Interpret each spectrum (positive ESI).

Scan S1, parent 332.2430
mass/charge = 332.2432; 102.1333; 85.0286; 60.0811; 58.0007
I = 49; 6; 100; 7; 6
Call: Main product ions: 85.0286 C4H5O2+, 60.0811 C3H10N+. Composition C17H34NO5+; not identified further. Class: Fatty Acyls. RT 234 s.

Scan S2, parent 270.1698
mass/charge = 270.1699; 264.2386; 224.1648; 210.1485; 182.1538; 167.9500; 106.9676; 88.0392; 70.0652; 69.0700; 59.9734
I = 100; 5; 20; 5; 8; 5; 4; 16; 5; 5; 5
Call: Peaks explained: 224.1648 C13H22NO2+, 88.0392 C3H6NO2+. Composition C14H24NO4+; not identified further. RT 155 s.
Structure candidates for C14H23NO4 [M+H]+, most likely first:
CC(C)=CCCC(C)=CCNC(CC(=O)O)C(=O)O: 24%
CCCCCC=CC=CCNC(CC(=O)O)C(=O)O: 15%
CC1C(N(CC(=O)O)CC(=O)O)CC2CC1C2(C)C: 4%
none of these: 57%

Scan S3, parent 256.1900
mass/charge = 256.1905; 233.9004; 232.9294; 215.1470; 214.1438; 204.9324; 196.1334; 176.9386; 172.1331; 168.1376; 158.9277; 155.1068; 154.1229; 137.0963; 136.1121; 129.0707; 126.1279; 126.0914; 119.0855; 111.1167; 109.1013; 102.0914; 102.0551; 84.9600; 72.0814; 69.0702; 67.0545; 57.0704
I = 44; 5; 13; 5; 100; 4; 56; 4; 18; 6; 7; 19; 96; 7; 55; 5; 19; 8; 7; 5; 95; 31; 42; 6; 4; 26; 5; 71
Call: Fragment formulas: 214.1438 C11H20NO3+, 154.1229 C9H16NO+, 109.1013 C8H13+, 57.0704 C4H9+. Composition C14H26NO3+; not identified further. RT 266 s.

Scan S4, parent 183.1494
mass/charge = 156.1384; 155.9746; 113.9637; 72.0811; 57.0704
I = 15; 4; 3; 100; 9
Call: Main product ions: 156.1384 C9H18NO+, 72.0811 C4H10N+, 57.0704 C4H9+. C10H19N2O+; most likely C10H18N2O as [M+H]+. No structure assigned. RT 198 s.

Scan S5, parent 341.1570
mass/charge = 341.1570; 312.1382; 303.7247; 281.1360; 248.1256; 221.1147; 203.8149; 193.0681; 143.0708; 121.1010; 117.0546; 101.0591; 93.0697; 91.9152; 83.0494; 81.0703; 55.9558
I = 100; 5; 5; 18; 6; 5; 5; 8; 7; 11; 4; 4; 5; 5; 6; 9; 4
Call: Main product ions: 281.1360 C13H22NaO5+, 121.1010 C9H13+. C15H26NaO7+; most likely C15H26O7 as [M+Na]+. No structure assigned. RT 226 s.

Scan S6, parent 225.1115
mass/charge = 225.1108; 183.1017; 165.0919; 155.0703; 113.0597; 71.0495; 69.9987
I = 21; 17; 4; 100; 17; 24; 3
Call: C12H17O4+; most likely C12H16O4 as [M+H]+. No structure assigned. RT 189 s.
Structure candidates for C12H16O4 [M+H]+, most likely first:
4-butanoyl-2,2-dimethylcyclohexane-1,3,5-trione, CCCC(=O)C1C(=O)CC(=O)C(C)(C)C1=O: 36%
3-butanoyl-6-propylpyran-2,4-dione, CCCC(=O)C1C(=O)C=C(CCC)OC1=O: 23%
2-acetyl-2-(3-oxobutyl)cyclohexane-1,3-dione, CC(=O)CCC1(C(C)=O)C(=O)CCCC1=O: 8%
none of these: 33%

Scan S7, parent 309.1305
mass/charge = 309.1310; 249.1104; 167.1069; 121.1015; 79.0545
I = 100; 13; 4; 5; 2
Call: Main product ions: 249.1104 C12H18NaO4+, 167.1069 C10H15O2+, 121.1015 C9H13+, 79.0545 C6H7+. C14H22NaO6+; most likely C14H22O6 as [M+Na]+. No structure assigned. RT 243 s.

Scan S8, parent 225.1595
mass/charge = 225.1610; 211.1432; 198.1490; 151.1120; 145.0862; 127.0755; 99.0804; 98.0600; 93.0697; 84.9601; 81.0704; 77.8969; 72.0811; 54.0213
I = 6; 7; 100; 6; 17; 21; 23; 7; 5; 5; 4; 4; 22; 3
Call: Fragment formulas: 198.1490 C11H20NO2+, 99.0804 C6H11O+. The ion is best explained as C12H21N2O2+. RT 222 s.

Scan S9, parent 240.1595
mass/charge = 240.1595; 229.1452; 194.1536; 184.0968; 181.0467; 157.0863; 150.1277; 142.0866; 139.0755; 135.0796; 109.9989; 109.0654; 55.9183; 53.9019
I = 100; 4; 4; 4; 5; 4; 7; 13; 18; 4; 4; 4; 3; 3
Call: Assigned ions: 157.0863 C8H13O3+, 150.1277 C10H16N+, 142.0866 C7H12NO2+, 139.0755 C8H11O2+. Composition C13H22NO3+; not identified further. RT 237 s.

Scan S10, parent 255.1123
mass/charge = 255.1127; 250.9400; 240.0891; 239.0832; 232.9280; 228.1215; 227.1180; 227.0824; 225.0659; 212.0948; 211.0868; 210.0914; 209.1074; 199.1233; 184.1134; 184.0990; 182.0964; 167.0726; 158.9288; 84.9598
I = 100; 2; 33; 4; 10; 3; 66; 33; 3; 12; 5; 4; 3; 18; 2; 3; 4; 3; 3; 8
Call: Fragment formulas: 227.1180 C14H15N2O+, 227.0824 C13H11N2O2+, 211.0868 C13H11N2O+, 199.1233 C13H15N2+. Tentative composition C15H15N2O2+. RT 258 s.

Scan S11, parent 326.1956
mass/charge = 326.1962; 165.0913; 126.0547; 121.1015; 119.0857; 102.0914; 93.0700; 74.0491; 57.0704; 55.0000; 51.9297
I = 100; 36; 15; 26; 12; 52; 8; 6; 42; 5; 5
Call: Fragments: 165.0913 C10H13O2+, 102.0914 C5H12NO+, 57.0704 C4H9+. Composition C17H28NO5+; not identified further. RT 268 s.

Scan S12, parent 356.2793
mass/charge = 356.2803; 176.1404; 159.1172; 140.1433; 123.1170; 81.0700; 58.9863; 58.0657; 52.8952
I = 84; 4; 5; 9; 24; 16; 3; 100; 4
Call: Peaks explained: 123.1170 C9H15+, 81.0700 C6H9+, 58.0657 C3H8N+. Composition C20H38NO4+; not identified further. Class: Fatty Acyls. RT 269 s.

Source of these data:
Species: Mus musculus
Instrument: Q Exactive
Preparation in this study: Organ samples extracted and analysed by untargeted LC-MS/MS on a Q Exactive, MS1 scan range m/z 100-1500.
Material: lung
Sex: female
Data set: ABX 3D Mouse Plates 22-28
Keywords: 3DMouse
